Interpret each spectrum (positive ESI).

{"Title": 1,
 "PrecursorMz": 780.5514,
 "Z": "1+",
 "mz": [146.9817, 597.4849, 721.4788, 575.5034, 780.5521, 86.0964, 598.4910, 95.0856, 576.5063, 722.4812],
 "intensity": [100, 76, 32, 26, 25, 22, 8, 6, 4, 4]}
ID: Peaks explained: 721.4788 C39H71NaO8P+, 575.5034 C37H67O4+, 146.9817 C2H5NaO4P+, 86.0964 C5H12N+. Likely formula C42H80NO8P ([M+Na]+, ion C42H80NNaO8P+). Class: Glycerophospholipids. Retention 11.3 min. Energy setting: 30.

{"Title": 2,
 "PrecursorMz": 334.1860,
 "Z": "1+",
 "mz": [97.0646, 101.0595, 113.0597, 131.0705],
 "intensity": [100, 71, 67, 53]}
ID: Ion formula C15H28NO7+; adduct and structure open. Retention 11.4 min. Energy setting: 30.

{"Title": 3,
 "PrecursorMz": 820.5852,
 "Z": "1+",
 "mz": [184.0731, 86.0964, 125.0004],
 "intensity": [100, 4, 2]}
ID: Ion formula C47H83NO8P+; adduct and structure open. Class: Glycerophospholipids. Retention 11.5 min. Energy setting: 30.

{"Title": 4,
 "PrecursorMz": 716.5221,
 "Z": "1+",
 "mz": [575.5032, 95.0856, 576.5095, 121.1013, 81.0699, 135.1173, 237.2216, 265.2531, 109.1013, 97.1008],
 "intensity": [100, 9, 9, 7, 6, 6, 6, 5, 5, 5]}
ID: [M+H]+ of PE 34:2, C39H74NO8P (rule-based lipid annotation). Retention 11.5 min. Energy setting: 30.

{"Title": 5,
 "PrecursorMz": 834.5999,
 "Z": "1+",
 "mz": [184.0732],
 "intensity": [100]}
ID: [M+H]+ of PC 40:6, C48H84NO8P (rule-based lipid annotation). Retention 11.3 min. Energy setting: 30.

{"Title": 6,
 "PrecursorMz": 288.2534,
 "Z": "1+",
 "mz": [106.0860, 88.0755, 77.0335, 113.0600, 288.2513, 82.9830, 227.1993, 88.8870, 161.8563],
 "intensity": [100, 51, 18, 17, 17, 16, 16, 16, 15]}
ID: [M+H]+ of C16H33NO3: Lauryl diethanolamide, CCCCCCCCCCCC(=O)N(CCO)CCO, or an isomer much like it. Class: Fatty Acyls. Retention 11.4 min. Energy setting: 30.
Ranked candidates for C16H33NO3 [M+H]+: 0.15 Lauryl diethanolamide, CCCCCCCCCCCC(=O)N(CCO)CCO; 0.85 something else

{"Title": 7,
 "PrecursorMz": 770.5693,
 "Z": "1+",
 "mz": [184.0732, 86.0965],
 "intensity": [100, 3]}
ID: Ion formula C43H81NO8P+; adduct and structure open. Class: Glycerophospholipids. Retention 11.3 min. Energy setting: 30.

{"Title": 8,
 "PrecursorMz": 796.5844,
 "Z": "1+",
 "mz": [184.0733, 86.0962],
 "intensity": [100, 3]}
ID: Best ion formula, uncertain: C45H83NO8P+. Retention 11.3 min. Energy setting: 30.

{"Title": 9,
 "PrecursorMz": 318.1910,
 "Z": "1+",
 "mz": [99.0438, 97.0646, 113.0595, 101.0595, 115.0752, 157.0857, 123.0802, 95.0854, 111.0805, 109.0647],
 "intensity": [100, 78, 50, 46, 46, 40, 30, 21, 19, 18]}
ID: Assigned ions: 99.0438 C5H7O2+, 97.0646 C6H9O+. Ion formula C15H28NO6+; adduct and structure open. Retention 11.4 min. Energy setting: 30.

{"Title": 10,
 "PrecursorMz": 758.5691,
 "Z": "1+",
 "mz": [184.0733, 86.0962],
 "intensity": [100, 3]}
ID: [M+H]+ of PC 34:2, C42H80NO8P. Retention 11.4 min. Energy setting: 30.

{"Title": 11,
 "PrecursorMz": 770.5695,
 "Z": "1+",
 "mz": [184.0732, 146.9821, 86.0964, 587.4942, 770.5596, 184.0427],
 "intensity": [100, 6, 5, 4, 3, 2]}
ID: Likely formula C43H80NO8P ([M+H]+, ion C43H81NO8P+). Class: Glycerophospholipids. Retention 11.4 min. Energy setting: 30.

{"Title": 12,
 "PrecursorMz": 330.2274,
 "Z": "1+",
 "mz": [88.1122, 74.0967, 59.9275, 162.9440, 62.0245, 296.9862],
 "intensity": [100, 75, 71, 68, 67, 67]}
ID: Main product ions: 88.1122 C5H14N+, 74.0967 C4H12N+, 62.0245 CH4NO2+. Ion formula C17H32NO5+; adduct and structure open. Retention 11.5 min. Energy setting: 30.

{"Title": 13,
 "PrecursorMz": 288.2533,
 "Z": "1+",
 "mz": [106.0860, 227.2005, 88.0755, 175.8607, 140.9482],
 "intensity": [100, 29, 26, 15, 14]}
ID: [M+H]+ of C16H33NO3: Lauryl diethanolamide, CCCCCCCCCCCC(=O)N(CCO)CCO, or an isomer much like it. Retention 11.5 min. Energy setting: 30.
Ranked candidates for C16H33NO3 [M+H]+: 0.16 Lauryl diethanolamide, CCCCCCCCCCCC(=O)N(CCO)CCO; 0.84 something else

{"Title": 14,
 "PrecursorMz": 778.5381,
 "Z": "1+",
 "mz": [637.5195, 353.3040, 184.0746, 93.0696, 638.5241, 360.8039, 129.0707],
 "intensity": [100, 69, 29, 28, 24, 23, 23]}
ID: Fragment formulas: 637.5195 C42H69O4+, 353.3040 C22H41O3+, 184.0746 C12H10NO+, 93.0696 C7H9+. Ion formula C44H77NO8P+; adduct and structure open. Class: Glycerophospholipids. Retention 11.4 min. Energy setting: 30.

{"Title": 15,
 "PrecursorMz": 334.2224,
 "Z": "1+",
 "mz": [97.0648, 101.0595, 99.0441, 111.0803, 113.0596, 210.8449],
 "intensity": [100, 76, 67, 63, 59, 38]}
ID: Ion formula C16H32NO6+; adduct and structure open. Retention 11.5 min. Energy setting: 30.

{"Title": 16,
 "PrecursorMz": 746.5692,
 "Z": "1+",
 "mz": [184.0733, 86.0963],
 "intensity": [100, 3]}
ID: [M+H]+ of PC 33:1, C41H80NO8P. Retention 11.5 min. Energy setting: 30.

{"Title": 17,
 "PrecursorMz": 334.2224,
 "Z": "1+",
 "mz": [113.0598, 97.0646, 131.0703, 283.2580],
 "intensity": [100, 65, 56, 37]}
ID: Main product ions: 113.0598 C6H9O2+, 97.0646 C6H9O+. Ion formula C16H32NO6+; adduct and structure open. Retention 11.3 min. Energy setting: 30.

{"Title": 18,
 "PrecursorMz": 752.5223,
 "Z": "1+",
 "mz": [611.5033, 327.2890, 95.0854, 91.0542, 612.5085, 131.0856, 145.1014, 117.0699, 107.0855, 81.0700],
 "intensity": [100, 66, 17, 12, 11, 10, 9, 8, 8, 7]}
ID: Lipid: PE 37:5 (C42H74NO8P, [M+H]+). Retention 11.4 min. Energy setting: 30.

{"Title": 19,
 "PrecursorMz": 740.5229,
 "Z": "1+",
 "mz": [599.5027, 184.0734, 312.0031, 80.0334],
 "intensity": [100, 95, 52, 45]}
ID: Ion formula C41H75NO8P+; adduct and structure open. Retention 11.4 min. Energy setting: 30.

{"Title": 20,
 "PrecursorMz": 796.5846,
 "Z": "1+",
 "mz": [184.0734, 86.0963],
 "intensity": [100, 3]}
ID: Best ion formula, uncertain: C45H83NO8P+. Retention 11.4 min. Energy setting: 30.

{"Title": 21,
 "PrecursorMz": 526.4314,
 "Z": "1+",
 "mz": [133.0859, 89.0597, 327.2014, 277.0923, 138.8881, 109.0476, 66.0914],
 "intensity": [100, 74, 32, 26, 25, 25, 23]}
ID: Likely formula C27H56O8 ([M+NH4]+, ion C27H60NO8+). Class: Organooxygen compounds. Retention 11.4 min. Energy setting: 30.
Ranked candidates for C27H56O8 [M+NH4]+: 0.30 CCCCCCCCCCCCCOCCOCCOCCOCCOCCOCCOCCO; 0.07 CC(C)CCCCCCCCCCOCCOCCOCCOCCOCCOCCOCCO; 0.04 CCCCCCCCCCCC(C)OCCOCCOCCOCCOCCOCCOCCO (in silico); 0.59 something else

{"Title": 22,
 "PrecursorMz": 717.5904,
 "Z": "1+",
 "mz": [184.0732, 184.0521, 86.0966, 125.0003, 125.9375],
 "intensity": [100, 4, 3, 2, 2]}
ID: Level 3: SM 35:1;O2 | C40H81N2O6P | [M+H]+. Retention 11.4 min. Energy setting: 30.

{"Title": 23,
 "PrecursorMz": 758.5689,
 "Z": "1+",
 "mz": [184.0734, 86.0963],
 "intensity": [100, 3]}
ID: [M+H]+ of PC 34:2, C42H80NO8P. Retention 11.3 min. Energy setting: 30.

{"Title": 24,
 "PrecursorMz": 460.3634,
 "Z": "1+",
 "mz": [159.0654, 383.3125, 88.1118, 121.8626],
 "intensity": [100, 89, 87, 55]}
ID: Ion formula C25H50NO6+; adduct and structure open. Retention 11.3 min. Energy setting: 30.

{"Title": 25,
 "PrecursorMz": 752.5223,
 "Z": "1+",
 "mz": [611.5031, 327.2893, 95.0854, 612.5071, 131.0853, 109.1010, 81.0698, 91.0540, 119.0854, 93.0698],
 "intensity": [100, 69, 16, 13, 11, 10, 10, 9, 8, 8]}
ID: Level 3: PE 37:5 | C42H74NO8P | [M+H]+. Retention 11.3 min. Energy setting: 30.

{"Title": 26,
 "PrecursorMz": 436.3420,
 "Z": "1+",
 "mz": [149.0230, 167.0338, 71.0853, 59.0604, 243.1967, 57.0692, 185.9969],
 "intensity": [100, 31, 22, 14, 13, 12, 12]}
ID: Likely formula C26H42O4 ([M+NH4]+, ion C26H46NO4+). Class: Benzene and substituted derivatives. Retention 11.5 min. Energy setting: 30.

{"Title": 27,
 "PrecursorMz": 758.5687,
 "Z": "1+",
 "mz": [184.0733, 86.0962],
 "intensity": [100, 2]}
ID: [M+H]+ of PC 34:2, C42H80NO8P. Retention 11.5 min. Energy setting: 30.

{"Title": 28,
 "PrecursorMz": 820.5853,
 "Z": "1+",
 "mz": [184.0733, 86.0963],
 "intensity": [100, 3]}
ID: Likely formula C47H82NO8P ([M+H]+, ion C47H83NO8P+). Class: Glycerophospholipids. Retention 11.3 min. Energy setting: 30.

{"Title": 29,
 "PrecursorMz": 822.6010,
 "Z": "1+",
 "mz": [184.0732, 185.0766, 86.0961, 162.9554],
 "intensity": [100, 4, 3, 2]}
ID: Ion formula C47H85NO8P+; adduct and structure open. Retention 11.4 min. Energy setting: 30.

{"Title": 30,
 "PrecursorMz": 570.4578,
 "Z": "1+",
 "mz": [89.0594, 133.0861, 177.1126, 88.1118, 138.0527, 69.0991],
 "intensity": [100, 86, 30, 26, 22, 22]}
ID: Fragment formulas: 133.0861 C6H13O3+, 89.0594 C4H9O2+. Ion formula C29H64NO9+; adduct and structure open. Class: Organooxygen compounds. Retention 11.4 min. Energy setting: 30.

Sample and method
Organism or sample type: Caenorhabditis elegans
Instrument: Thermo Orbitrap ID-X Tribrid
Study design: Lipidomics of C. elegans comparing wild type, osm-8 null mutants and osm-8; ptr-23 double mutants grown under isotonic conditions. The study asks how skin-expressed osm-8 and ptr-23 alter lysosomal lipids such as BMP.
This injection: material: whole worms (day 1 adults); time: day 1 adult; genotype: osm-8(dr170) mutant; medium: NGM plates with OP50, 51 mM NaCl; method: positive mode lipidomics, C18
Data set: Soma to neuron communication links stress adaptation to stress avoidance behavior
